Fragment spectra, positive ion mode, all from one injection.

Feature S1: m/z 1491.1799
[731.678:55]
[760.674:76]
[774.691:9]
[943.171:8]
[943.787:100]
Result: No annotation. Elutes at 20.5 min.

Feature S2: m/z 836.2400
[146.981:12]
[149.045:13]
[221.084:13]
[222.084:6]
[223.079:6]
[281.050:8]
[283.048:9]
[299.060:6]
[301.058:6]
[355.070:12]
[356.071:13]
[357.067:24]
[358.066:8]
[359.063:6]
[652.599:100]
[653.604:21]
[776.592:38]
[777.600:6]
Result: No annotation. Elutes at 23.6 min.

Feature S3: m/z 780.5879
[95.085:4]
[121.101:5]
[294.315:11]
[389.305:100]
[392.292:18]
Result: The ion is C45H83NO7P+. Elutes at 22.8 min.
Peaks: m/z 95.085 C7H11+; m/z 121.101 C9H13+; m/z 294.315 C20H40N+; m/z 389.305 C25H41O3+; m/z 392.292 C20H43NO4P+

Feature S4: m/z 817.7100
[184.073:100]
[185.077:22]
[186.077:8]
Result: SM 42:0;O2, C47H97N2O6P, [M+H]+; sphingomyelin by its class-specific fragments. Elutes at 23.7 min.
Peaks: m/z 184.073 C5H15NO4P+

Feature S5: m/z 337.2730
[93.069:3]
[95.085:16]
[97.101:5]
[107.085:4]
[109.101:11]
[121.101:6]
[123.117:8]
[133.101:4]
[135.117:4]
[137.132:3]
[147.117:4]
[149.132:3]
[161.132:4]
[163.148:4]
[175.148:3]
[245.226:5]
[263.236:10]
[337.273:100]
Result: The ion is C21H37O3+. Elutes at 22.6 min.
Peaks: m/z 93.069 C7H9+; m/z 95.085 C7H11+; m/z 97.101 C7H13+; m/z 107.085 C8H11+; m/z 109.101 C8H13+; m/z 121.101 C9H13+; m/z 123.117 C9H15+; m/z 133.101 C10H13+; m/z 135.117 C10H15+; m/z 137.132 C10H17+; m/z 147.117 C11H15+; m/z 149.132 C11H17+; m/z 161.132 C12H17+; m/z 163.148 C12H19+; m/z 175.148 C13H19+; m/z 245.226 C18H29+; m/z 263.236 C18H31O+; m/z 337.273 precursor

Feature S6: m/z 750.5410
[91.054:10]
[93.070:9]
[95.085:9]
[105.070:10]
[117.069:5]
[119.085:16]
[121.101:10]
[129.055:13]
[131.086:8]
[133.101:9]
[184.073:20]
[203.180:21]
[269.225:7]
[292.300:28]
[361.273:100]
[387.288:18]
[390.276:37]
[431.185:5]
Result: The ion is C43H77NO7P+. Likely class: Glycerophospholipids. Elutes at 20.6 min.
Peaks: m/z 91.054 C7H7+; m/z 93.070 C7H9+; m/z 95.085 C7H11+; m/z 105.070 C8H9+; m/z 117.069 C9H9+; m/z 119.085 C9H11+; m/z 121.101 C9H13+; m/z 129.055 C6H9O3+; m/z 131.086 C10H11+; m/z 133.101 C10H13+; m/z 184.073 C5H15NO4P+; m/z 203.180 C15H23+; m/z 269.225 C20H29+; m/z 292.300 C20H38N+; m/z 361.273 C23H37O3+; m/z 387.288 C25H39O3+; m/z 390.276 C20H41NO4P+

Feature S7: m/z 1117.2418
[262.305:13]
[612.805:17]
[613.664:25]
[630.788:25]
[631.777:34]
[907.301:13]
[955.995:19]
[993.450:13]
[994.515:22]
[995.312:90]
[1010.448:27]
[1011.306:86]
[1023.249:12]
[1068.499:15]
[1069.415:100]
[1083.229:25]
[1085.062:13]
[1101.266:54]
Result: Unassigned. Elutes at 23.0 min.

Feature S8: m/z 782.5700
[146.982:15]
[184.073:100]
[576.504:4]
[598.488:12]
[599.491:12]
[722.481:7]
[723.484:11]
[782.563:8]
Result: The ion is C42H82NNaO8P+. Likely class: Glycerophospholipids. Elutes at 19.2 min.
Peaks: m/z 146.982 C2H5NaO4P+; m/z 782.563 precursor

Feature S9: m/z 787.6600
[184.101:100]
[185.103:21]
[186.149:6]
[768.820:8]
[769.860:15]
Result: Unassigned. Elutes at 22.4 min.

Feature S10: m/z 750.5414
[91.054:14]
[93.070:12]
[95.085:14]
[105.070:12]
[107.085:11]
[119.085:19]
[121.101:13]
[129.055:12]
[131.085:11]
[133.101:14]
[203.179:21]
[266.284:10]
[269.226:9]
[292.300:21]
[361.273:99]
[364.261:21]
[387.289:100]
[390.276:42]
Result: The ion is C43H77NO7P+. Elutes at 20.4 min.
Peaks: m/z 91.054 C7H7+; m/z 93.070 C7H9+; m/z 95.085 C7H11+; m/z 105.070 C8H9+; m/z 107.085 C8H11+; m/z 119.085 C9H11+; m/z 121.101 C9H13+; m/z 129.055 C6H9O3+; m/z 131.085 C10H11+; m/z 133.101 C10H13+; m/z 203.179 C15H23+; m/z 266.284 C18H36N+; m/z 269.226 C20H29+; m/z 292.300 C20H38N+; m/z 361.273 C23H37O3+; m/z 364.261 C18H39NO4P+; m/z 387.289 C25H39O3+; m/z 390.276 C20H41NO4P+

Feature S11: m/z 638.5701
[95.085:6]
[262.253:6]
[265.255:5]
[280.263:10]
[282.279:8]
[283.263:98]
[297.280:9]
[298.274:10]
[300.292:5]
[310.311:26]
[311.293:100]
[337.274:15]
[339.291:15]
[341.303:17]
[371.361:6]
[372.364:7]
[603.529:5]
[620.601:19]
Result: The ion is C39H76NO5+. Likely class: Glycerolipids. Elutes at 23.6 min.
Peaks: m/z 95.085 C7H11+; m/z 262.253 C18H32N+; m/z 280.263 C18H34NO+; m/z 282.279 C18H36NO+; m/z 283.263 C18H35O2+; m/z 298.274 C18H36NO2+; m/z 310.311 C20H40NO+; m/z 311.293 C20H39O2+; m/z 337.274 C21H37O3+; m/z 339.291 C24H37N+•; m/z 341.303 C21H41O3+

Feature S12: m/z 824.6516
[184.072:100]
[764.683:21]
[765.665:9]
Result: Level 3: PC O-40:4 | C48H90NO7P | [M+H]+. Elutes at 23.0 min.
Peaks: m/z 184.072 C5H15NO4P+

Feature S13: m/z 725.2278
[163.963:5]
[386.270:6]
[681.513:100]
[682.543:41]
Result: No confident match or formula. Elutes at 21.8 min.

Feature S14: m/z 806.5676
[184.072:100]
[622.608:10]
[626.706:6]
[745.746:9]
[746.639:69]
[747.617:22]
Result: phosphatidylcholine; PC 38:6; C46H80NO8P; [M+H]+. Elutes at 18.1 min.

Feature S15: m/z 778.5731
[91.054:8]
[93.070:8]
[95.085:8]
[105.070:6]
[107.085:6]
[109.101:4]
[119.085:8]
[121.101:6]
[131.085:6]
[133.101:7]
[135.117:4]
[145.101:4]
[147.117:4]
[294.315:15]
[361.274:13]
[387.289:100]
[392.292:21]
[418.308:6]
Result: The ion is C45H81NO7P+. Elutes at 22.0 min.
Peaks: m/z 91.054 C7H7+; m/z 93.070 C7H9+; m/z 95.085 C7H11+; m/z 105.070 C8H9+; m/z 107.085 C8H11+; m/z 109.101 C8H13+; m/z 119.085 C9H11+; m/z 121.101 C9H13+; m/z 131.085 C10H11+; m/z 133.101 C10H13+; m/z 135.117 C10H15+; m/z 145.101 C11H13+; m/z 147.117 C11H15+; m/z 294.315 C20H40N+; m/z 361.274 C23H37O3+; m/z 387.289 C25H39O3+; m/z 392.292 C20H43NO4P+

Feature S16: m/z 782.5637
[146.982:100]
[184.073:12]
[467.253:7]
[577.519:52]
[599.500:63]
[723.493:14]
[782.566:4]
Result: Lipid PC 34:1 (C42H82NO8P, [M+Na]+); chains and positions are not fixed. Elutes at 20.5 min.
Peaks: m/z 146.982 C2H5NaO4P+; m/z 467.253 C23H41NaO6P+; m/z 577.519 C37H69O4+; m/z 723.493 C39H73NaO8P+; m/z 782.566 precursor

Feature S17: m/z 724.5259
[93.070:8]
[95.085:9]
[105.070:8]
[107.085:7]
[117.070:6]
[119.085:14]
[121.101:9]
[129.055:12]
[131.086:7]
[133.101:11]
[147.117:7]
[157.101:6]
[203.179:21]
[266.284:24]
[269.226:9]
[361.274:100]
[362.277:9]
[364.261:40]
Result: The ion is C41H75NO7P+. Elutes at 20.2 min.
Peaks: m/z 93.070 C7H9+; m/z 95.085 C7H11+; m/z 105.070 C8H9+; m/z 107.085 C8H11+; m/z 117.070 C9H9+; m/z 119.085 C9H11+; m/z 121.101 C9H13+; m/z 129.055 C6H9O3+; m/z 131.086 C10H11+; m/z 133.101 C10H13+; m/z 147.117 C11H15+; m/z 157.101 C12H13+; m/z 203.179 C15H23+; m/z 266.284 C18H36N+; m/z 269.226 C20H29+; m/z 361.274 C23H37O3+; m/z 364.261 C18H39NO4P+

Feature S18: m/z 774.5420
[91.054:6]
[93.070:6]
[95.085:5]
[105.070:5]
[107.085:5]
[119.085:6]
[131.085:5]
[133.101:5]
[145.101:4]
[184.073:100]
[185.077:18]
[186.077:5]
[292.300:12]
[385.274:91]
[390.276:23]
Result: The ion is C45H77NO7P+. Elutes at 19.9 min.
Peaks: m/z 91.054 C7H7+; m/z 93.070 C7H9+; m/z 95.085 C7H11+; m/z 105.070 C8H9+; m/z 107.085 C8H11+; m/z 119.085 C9H11+; m/z 131.085 C10H11+; m/z 133.101 C10H13+; m/z 145.101 C11H13+; m/z 184.073 C5H15NO4P+; m/z 292.300 C20H38N+; m/z 385.274 C25H37O3+; m/z 390.276 C20H41NO4P+

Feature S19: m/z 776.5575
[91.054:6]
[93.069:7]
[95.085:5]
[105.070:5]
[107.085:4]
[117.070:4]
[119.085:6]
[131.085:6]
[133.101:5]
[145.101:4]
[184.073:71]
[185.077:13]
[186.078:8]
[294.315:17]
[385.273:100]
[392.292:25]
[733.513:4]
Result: The ion is C45H79NO7P+. Likely class: Glycerophospholipids. Elutes at 21.7 min.
Peaks: m/z 91.054 C7H7+; m/z 93.069 C7H9+; m/z 95.085 C7H11+; m/z 105.070 C8H9+; m/z 107.085 C8H11+; m/z 117.070 C9H9+; m/z 119.085 C9H11+; m/z 131.085 C10H11+; m/z 133.101 C10H13+; m/z 145.101 C11H13+; m/z 184.073 C5H15NO4P+; m/z 294.315 C20H40N+; m/z 385.273 C25H37O3+; m/z 392.292 C20H43NO4P+; m/z 733.513 C43H74O7P+

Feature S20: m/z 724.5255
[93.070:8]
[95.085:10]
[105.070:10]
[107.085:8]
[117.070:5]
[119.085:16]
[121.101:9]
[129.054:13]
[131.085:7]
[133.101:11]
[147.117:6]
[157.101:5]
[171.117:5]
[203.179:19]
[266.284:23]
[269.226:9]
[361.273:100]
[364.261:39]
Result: The ion is C41H75NO7P+. Likely class: Glycerophospholipids. Elutes at 20.3 min.
Peaks: m/z 93.070 C7H9+; m/z 95.085 C7H11+; m/z 105.070 C8H9+; m/z 107.085 C8H11+; m/z 117.070 C9H9+; m/z 119.085 C9H11+; m/z 121.101 C9H13+; m/z 129.054 C6H9O3+; m/z 131.085 C10H11+; m/z 133.101 C10H13+; m/z 147.117 C11H15+; m/z 157.101 C12H13+; m/z 171.117 C13H15+; m/z 203.179 C15H23+; m/z 266.284 C18H36N+; m/z 269.226 C20H29+; m/z 361.273 C23H37O3+; m/z 364.261 C18H39NO4P+

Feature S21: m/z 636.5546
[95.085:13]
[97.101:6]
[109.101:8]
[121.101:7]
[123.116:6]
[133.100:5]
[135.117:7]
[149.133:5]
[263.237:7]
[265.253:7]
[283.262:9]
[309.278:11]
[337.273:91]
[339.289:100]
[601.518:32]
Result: [M+NH4]+ of DG 18:1_18:2, C39H70O5 (rule-based lipid annotation). Elutes at 22.5 min.
Peaks: m/z 95.085 C7H11+; m/z 97.101 C7H13+; m/z 109.101 C8H13+; m/z 121.101 C9H13+; m/z 123.116 C9H15+; m/z 133.100 C10H13+; m/z 135.117 C10H15+; m/z 149.133 C11H17+; m/z 263.237 C18H31O+; m/z 283.262 C18H35O2+; m/z 309.278 C20H37O2+; m/z 337.273 C21H37O3+; m/z 339.289 C21H39O3+; m/z 601.518 C39H69O4+

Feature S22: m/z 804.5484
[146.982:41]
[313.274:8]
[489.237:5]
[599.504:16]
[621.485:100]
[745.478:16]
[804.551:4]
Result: Likely formula C44H80NO8P ([M+Na]+, ion C44H80NNaO8P+). Elutes at 18.7 min.
Peaks: m/z 146.982 C2H5NaO4P+; m/z 313.274 C19H37O3+; m/z 489.237 C25H39NaO6P+; m/z 599.504 C39H67O4+; m/z 745.478 C41H71NaO8P+; m/z 804.551 precursor

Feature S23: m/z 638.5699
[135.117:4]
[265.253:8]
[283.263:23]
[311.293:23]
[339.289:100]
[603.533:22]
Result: DG 18:1_18:1, C39H72O5, [M+NH4]+; diacylglycerol by its class-specific fragments. Elutes at 23.4 min.
Peaks: m/z 135.117 C10H15+; m/z 265.253 C18H33O+; m/z 283.263 C18H35O2+; m/z 311.293 C20H39O2+; m/z 339.289 C21H39O3+; m/z 603.533 C39H71O4+

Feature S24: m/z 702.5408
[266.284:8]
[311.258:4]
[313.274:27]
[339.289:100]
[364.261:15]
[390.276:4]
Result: Likely formula C39H76NO7P ([M+H]+, ion C39H77NO7P+). Elutes at 21.8 min.
Peaks: m/z 266.284 C18H36N+; m/z 311.258 C19H35O3+; m/z 313.274 C19H37O3+; m/z 339.289 C21H39O3+; m/z 364.261 C18H39NO4P+; m/z 390.276 C20H41NO4P+

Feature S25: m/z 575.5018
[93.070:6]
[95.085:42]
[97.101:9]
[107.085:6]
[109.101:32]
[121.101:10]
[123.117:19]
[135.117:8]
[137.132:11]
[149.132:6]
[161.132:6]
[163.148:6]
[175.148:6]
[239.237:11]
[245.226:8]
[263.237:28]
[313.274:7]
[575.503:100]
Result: The ion is C37H67O4+. Elutes at 22.5 min.
Peaks: m/z 93.070 C7H9+; m/z 95.085 C7H11+; m/z 97.101 C7H13+; m/z 107.085 C8H11+; m/z 109.101 C8H13+; m/z 121.101 C9H13+; m/z 123.117 C9H15+; m/z 135.117 C10H15+; m/z 137.132 C10H17+; m/z 149.132 C11H17+; m/z 161.132 C12H17+; m/z 163.148 C12H19+; m/z 175.148 C13H19+; m/z 239.237 C16H31O+; m/z 245.226 C18H29+; m/z 263.237 C18H31O+; m/z 313.274 C19H37O3+; m/z 575.503 precursor

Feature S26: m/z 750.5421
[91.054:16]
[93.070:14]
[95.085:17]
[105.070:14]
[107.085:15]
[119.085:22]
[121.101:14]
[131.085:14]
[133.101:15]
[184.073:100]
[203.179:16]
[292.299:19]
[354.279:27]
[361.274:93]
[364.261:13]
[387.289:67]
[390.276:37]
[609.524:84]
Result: The ion is C43H77NO7P+. Elutes at 20.1 min.
Peaks: m/z 91.054 C7H7+; m/z 93.070 C7H9+; m/z 95.085 C7H11+; m/z 105.070 C8H9+; m/z 107.085 C8H11+; m/z 119.085 C9H11+; m/z 121.101 C9H13+; m/z 131.085 C10H11+; m/z 133.101 C10H13+; m/z 184.073 C5H15NO4P+; m/z 203.179 C15H23+; m/z 292.299 C20H38N+; m/z 354.279 C24H36NO+; m/z 361.274 C23H37O3+; m/z 364.261 C18H39NO4P+; m/z 387.289 C25H39O3+; m/z 390.276 C20H41NO4P+; m/z 609.524 C41H69O3+

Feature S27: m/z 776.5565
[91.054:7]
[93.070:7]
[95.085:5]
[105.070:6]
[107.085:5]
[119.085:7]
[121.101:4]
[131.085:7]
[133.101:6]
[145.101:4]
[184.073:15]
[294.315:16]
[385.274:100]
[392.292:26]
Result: The ion is C45H79NO7P+. Elutes at 21.5 min.
Peaks: m/z 91.054 C7H7+; m/z 93.070 C7H9+; m/z 95.085 C7H11+; m/z 105.070 C8H9+; m/z 107.085 C8H11+; m/z 119.085 C9H11+; m/z 121.101 C9H13+; m/z 131.085 C10H11+; m/z 133.101 C10H13+; m/z 145.101 C11H13+; m/z 184.073 C5H15NO4P+; m/z 294.315 C20H40N+; m/z 385.274 C25H37O3+; m/z 392.292 C20H43NO4P+

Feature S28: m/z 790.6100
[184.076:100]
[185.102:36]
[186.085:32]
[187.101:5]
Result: No confident match or formula. Elutes at 21.0 min.

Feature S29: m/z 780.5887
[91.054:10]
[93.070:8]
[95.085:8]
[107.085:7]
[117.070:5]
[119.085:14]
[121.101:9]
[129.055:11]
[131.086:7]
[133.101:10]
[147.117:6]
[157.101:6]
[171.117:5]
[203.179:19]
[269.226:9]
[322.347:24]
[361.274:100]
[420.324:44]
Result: The ion is C45H83NO7P+. Elutes at 23.1 min.
Peaks: m/z 91.054 C7H7+; m/z 93.070 C7H9+; m/z 95.085 C7H11+; m/z 107.085 C8H11+; m/z 117.070 C9H9+; m/z 119.085 C9H11+; m/z 121.101 C9H13+; m/z 129.055 C6H9O3+; m/z 131.086 C10H11+; m/z 133.101 C10H13+; m/z 147.117 C11H15+; m/z 157.101 C12H13+; m/z 171.117 C13H15+; m/z 203.179 C15H23+; m/z 269.226 C20H29+; m/z 322.347 C22H44N+; m/z 361.274 C23H37O3+

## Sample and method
Instrument: LTQ Velos ETD
Method: LC-MS/MS lipidomics positive mode
Run type: pooled QC
Project: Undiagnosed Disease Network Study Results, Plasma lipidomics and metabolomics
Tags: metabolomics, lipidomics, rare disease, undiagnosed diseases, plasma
